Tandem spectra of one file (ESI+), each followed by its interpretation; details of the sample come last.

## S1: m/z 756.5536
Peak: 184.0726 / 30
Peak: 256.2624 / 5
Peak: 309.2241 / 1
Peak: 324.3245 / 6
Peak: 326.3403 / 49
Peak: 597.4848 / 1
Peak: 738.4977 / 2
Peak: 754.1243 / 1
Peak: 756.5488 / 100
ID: Level 3: PC 34:3 | C42H78NO8P | [M+H]+. tR 249 s.
Fragment ions: 184.0726 C5H15NO4P+ | 256.2624 C16H34NO+ | 324.3245 C21H42NO+ | 326.3403 C21H44NO+ | 756.5488 precursor

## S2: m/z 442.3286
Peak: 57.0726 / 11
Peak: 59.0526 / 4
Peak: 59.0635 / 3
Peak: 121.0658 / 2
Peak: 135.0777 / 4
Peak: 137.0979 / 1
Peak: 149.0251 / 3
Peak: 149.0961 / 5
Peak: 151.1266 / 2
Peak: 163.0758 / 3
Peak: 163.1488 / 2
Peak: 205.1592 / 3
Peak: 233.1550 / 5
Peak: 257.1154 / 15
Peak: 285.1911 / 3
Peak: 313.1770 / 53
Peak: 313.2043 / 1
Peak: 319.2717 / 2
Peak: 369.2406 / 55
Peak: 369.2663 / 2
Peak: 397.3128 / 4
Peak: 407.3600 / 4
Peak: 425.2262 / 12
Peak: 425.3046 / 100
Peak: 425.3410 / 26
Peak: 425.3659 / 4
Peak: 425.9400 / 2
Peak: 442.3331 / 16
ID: The ion is C28H44NO3+. tR 309 s.
Fragment ions: 149.0961 C10H13O+ | 257.1154 C16H17O3+ (C12H27N lost) | 369.2406 C24H33O3+ (C4H11N lost) | 425.3046 C28H41O3+ (NH3 lost) | 442.3331 precursor

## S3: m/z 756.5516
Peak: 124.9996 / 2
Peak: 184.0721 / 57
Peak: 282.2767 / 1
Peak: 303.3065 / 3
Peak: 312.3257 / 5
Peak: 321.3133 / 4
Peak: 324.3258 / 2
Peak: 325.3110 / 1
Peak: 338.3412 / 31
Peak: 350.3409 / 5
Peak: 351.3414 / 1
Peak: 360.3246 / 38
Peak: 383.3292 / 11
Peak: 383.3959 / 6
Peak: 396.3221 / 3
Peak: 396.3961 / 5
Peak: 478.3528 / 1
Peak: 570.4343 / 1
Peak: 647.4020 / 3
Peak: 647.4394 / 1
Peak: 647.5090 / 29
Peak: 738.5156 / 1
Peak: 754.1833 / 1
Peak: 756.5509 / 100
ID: PC 34:3, C42H78NO8P, [M+H]+; phosphatidylcholine by its class-specific fragments. tR 269 s.
Fragment ions: 184.0721 C5H15NO4P+ | 312.3257 C20H42NO+ | 321.3133 C22H41O+ | 324.3258 C21H42NO+ | 338.3412 C22H44NO+ | 350.3409 C23H44NO+ | 360.3246 C24H42NO+ | 383.3292 C27H43O+ | 396.3221 C20H47NO4P+ | 756.5509 precursor

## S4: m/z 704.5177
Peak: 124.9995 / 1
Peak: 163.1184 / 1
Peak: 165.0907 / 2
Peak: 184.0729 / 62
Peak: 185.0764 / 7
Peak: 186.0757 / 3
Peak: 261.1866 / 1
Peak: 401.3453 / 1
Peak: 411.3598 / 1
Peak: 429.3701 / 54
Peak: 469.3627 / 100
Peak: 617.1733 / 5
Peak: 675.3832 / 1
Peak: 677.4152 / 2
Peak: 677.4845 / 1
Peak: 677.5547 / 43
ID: [M+H]+ of PC 30:1, C38H74NO8P (rule-based lipid annotation). tR 332 s.
Fragment ions: 184.0729 C5H15NO4P+ | 469.3627 C24H54O6P+

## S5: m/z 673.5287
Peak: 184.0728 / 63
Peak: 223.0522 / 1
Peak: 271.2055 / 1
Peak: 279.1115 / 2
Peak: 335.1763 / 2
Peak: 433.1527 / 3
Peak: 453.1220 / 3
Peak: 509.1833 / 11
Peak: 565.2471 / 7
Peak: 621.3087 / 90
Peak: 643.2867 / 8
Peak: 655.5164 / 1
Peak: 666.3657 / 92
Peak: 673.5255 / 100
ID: [M+H]+ of SM 32:2;O2, C37H73N2O6P (rule-based lipid annotation). tR 278 s.
Fragment ions: 184.0728 C5H15NO4P+ | 673.5255 precursor

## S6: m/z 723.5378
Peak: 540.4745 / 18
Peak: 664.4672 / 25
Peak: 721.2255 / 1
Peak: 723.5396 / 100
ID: C39H77N2NaO6P+; most likely C39H77N2O6P as [M+Na]+. No structure assigned. Likely class: Sphingolipids. tR 323 s.
Fragment ions: 664.4672 C36H68NNaO6P+ (C3H9N lost) | 723.5396 precursor

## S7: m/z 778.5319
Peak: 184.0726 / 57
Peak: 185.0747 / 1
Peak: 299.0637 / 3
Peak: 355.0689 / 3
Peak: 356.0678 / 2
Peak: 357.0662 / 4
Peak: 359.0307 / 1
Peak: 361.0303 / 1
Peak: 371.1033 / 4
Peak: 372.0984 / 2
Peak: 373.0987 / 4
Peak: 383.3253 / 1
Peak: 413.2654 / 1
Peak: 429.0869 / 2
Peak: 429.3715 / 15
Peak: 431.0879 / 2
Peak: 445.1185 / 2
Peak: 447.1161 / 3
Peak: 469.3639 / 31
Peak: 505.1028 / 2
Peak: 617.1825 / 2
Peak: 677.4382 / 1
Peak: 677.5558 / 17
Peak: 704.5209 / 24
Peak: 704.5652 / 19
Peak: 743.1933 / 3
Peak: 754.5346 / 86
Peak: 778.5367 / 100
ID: Fragments are those of a phosphatidylcholine. Mass fits PC 36:6, C44H76NO8P, as [M+H]+. tR 332 s.
Fragment ions: 184.0726 C5H15NO4P+ | 371.1033 C20H20O5P+ | 429.3715 C29H49O2+ | 778.5367 precursor

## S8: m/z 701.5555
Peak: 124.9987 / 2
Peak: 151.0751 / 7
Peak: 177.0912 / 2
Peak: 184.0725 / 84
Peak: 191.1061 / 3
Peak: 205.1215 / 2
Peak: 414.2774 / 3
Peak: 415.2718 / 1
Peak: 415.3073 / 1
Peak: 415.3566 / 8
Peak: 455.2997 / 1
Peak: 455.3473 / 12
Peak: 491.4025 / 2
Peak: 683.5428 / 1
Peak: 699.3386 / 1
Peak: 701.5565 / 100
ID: [M+H]+ of SM 34:2;O2, C39H77N2O6P (rule-based lipid annotation). Sum composition; the individual chains are not resolved. tR 316 s.
Fragment ions: 151.0751 C9H11O2+ | 184.0725 C5H15NO4P+ | 701.5565 precursor

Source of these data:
Source: Homo sapiens
This injection: material: plasma
Dataset: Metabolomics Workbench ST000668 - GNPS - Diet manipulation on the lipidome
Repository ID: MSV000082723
